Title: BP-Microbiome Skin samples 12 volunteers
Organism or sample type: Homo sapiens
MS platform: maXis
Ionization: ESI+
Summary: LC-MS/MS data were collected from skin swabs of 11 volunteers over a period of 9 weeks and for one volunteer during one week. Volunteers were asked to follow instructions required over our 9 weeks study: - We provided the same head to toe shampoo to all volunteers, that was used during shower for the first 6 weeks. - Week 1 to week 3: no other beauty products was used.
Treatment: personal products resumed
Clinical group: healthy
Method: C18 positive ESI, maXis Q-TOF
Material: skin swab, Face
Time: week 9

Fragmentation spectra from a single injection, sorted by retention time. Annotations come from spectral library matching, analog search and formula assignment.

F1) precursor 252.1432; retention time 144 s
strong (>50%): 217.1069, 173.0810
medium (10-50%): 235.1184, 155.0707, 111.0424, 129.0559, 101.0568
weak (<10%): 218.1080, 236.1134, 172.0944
Ion C10H22NO6+, likely [M+NH4]+ of C10H18O6; structure open.
Assigned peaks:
129.0559: C6H9O3+ loss of C4H13NO3
155.0707: C8H11O3+ loss of C2H11NO3
173.0810: C8H13O4+ loss of C2H9NO2
217.1069: C10H17O5+ loss of H2O + NH3
235.1184: C10H19O6+ loss of NH3
236.1134: C9H18NO6+ loss of CH4
Structure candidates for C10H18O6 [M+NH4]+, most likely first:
43% 6-[2-(2-hydroxyethoxy)ethoxy]-6-oxohexanoic acid, O=C(O)CCCCC(=O)OCCOCCO
16% bis(2-hydroxyethyl) hexanedioate, O=C(CCCCC(=O)OCCO)OCCO
4% bis(2-hydroxyethyl) 2,3-dimethylbutanedioate, CC(C(=O)OCCO)C(C)C(=O)OCCO
3% CC(=COCCOCCO)C(=O)OCCO
34% something else

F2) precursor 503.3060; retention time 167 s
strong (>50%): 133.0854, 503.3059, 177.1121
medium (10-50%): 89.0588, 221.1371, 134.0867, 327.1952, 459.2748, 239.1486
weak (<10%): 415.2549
[M+H]+ of C22H46O12: undecaethylene glycol, OCCOCCOCCOCCOCCOCCOCCOCCOCCOCCOCCO. Likely class: Organooxygen compounds.
Assigned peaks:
89.0588: C4H9O2+
133.0854: C6H13O3+
177.1121: C8H17O4+
221.1371: C10H21O5+
239.1486: C10H23O6+
415.2549: C18H39O10+ loss of C4H8O2
503.3059: C22H47O12+ precursor
Structure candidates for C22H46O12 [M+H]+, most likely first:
91% undecaethylene glycol, OCCOCCOCCOCCOCCOCCOCCOCCOCCOCCOCCO
9% something else

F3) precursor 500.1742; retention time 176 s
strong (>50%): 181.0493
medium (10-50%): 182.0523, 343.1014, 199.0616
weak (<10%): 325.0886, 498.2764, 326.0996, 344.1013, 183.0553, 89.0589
Ion C22H30NO12+, likely [M+NH4]+ of C22H26O12; structure open. Likely class: Tannins.
Assigned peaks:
89.0589: C4H9O2+
181.0493: C9H9O4+
199.0616: C9H11O5+
325.0886: C15H17O8+ loss of C7H13NO4
343.1014: C15H19O9+ loss of C7H11NO3
Structure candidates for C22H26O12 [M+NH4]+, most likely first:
23% 4-Hydroxy-2-methoxyphenol 1-O-(6-O-syringoyl)glucoside, COc1cc(O)ccc1OC1OC(COC(=O)c2cc(OC)c(O)c(OC)c2)C(O)C(O)C1O
12% COc1cc(OC2OC(COC(=O)c3cc(OC)c(O)c(OC)c3)C(O)C(O)C2O)ccc1O
65% something else

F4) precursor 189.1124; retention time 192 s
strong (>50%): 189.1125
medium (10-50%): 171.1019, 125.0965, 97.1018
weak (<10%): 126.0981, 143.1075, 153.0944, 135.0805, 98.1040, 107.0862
Level 3: C9H16O4 | [M+H]+ | Azelaic acid or isomer | O=C(O)CCCCCCCC(=O)O In shorthand, FA 9:1;O2. Belongs to Lipids and lipid-like molecules / Fatty Acyls.
Assigned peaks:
97.1018: C7H13+ loss of C2H4O4
107.0862: C8H11+ loss of CH6O4
125.0965: C8H13O+ loss of CH2O2 + H2O
135.0805: C9H11O+ loss of 3 H2O
143.1075: C8H15O2+ loss of CH2O2
171.1019: C9H15O3+ loss of H2O
189.1125: C9H17O4+ precursor

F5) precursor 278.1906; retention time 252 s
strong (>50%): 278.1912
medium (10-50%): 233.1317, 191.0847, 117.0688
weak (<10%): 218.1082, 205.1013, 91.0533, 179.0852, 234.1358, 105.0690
The ion is C20H24N+. Likely class: Dibenzocycloheptenes.
Assigned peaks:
91.0533: C7H7+ loss of C13H17N
105.0690: C8H9+ loss of C12H15N
117.0688: C9H9+ loss of C11H15N
179.0852: C14H11+ loss of C6H13N
191.0847: C15H11+ loss of C5H13N
205.1013: C16H13+ loss of C4H11N
233.1317: C18H17+ loss of C2H7N
278.1912: C20H24N+ precursor

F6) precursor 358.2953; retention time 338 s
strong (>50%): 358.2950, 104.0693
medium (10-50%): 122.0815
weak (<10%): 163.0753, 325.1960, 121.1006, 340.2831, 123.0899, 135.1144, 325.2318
The ion is C20H40NO4+. Likely class: Carboxylic acids and derivatives.
Assigned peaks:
104.0693: C4H10NO2+
121.1006: C9H13+
122.0815: C4H12NO3+
163.0753: C10H11O2+ loss of C10H29NO2
340.2831: C20H38NO3+ loss of H2O
358.2950: C20H40NO4+ precursor

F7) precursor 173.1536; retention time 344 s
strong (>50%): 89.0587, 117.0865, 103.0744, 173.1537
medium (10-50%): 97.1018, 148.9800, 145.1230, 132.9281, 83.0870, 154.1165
Ion C10H21O2+, likely [M+H]+ of C10H20O2; structure open.
Assigned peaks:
97.1018: C7H13+ loss of C3H8O2
103.0744: C5H11O2+ loss of C5H10
145.1230: C8H17O2+ loss of C2H4
173.1537: C10H21O2+ precursor
Structure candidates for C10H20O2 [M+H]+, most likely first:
43% Methyl nonanoate, CCCCCCCCC(=O)OC
14% Capric acid, CCCCCCCCCC(=O)O
7% Ethyl octanoate, CCCCCCCC(=O)OCC
5% Heptanal propyleneglycol acetal, CCCCCCC1OCC(C)O1
31% something else

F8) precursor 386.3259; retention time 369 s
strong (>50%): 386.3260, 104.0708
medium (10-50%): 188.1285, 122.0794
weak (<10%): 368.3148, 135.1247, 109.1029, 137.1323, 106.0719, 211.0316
The ion is C22H44NO4+.
Assigned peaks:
104.0708: C4H10NO2+
137.1323: C10H17+
188.1285: C9H18NO3+ loss of C13H26O
368.3148: C22H42NO3+ loss of H2O
386.3260: C22H44NO4+ precursor

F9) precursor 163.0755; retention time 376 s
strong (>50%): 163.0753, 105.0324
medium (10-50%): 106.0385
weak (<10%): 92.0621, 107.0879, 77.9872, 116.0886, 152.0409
The ion is C10H11O2+.
Assigned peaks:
105.0324: C7H5O+ loss of C3H6O
163.0753: C10H11O2+ precursor
Structure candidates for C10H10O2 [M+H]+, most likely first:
48% Benzoylacetone, CC(=O)CC(=O)c1ccccc1
10% Allyl benzoate, C=CCOC(=O)c1ccccc1
42% something else

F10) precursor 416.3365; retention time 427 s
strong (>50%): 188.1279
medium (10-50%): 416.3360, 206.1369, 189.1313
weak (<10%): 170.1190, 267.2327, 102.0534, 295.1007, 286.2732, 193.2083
Ion C23H46NO5+, likely [M+H]+ of C23H45NO5; structure open. Likely class: Fatty Acyls.
Assigned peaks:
102.0534: C4H8NO2+
170.1190: C9H16NO2+
188.1279: C9H18NO3+
206.1369: C9H20NO4+
267.2327: C17H31O2+ loss of C6H15NO3
416.3360: C23H46NO5+ precursor
Structure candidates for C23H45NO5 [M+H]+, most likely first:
14% CCCCCCCCCCCCCC(=O)OCCCNC(=O)C(O)C(C)(C)CO (in silico)
86% something else
